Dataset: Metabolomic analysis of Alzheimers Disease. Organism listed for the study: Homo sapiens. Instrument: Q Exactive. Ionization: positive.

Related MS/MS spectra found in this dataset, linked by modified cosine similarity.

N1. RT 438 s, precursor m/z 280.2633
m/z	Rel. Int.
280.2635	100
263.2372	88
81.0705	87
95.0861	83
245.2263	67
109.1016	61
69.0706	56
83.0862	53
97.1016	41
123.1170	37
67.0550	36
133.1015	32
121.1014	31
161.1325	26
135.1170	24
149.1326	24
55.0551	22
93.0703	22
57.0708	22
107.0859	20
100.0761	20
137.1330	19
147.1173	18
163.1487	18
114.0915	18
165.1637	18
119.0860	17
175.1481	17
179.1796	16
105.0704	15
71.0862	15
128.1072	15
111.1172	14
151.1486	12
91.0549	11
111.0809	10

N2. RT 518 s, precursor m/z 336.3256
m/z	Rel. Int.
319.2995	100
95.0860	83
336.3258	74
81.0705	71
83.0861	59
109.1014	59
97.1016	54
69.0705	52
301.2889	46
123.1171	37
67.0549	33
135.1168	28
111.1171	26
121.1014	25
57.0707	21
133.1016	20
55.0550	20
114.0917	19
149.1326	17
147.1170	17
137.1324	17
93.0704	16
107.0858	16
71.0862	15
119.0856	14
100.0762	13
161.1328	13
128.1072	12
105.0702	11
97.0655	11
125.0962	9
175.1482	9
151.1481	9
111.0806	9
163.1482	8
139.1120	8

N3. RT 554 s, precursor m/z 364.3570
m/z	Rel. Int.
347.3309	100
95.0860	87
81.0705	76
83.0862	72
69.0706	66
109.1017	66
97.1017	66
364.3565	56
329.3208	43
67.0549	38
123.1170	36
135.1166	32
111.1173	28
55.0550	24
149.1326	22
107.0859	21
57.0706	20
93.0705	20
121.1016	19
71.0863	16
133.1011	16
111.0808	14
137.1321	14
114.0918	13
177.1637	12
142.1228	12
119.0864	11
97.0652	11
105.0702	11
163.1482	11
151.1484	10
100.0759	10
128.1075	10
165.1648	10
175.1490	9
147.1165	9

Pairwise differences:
N3 - N2: 28.0313 (+C2H4)
N3 - N1: 84.0936 (+C6H12)

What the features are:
N2: Ion C22H42NO+, likely [M+H]+ of C22H41NO; structure open.
N3: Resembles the [M+H]+ spectrum of FA 22:1 amide (m/z 338.3417); the precursor differs by +C2H2. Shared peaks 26, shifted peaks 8. So [M+H]+ of C24H45NO. Probably C2H2 more (two carbons and a double bond); the site is not known. The scaffold is a hypothesis.
N1: analog of N3 with -C6H12: C18H33NO as [M+H]+ (level 3).
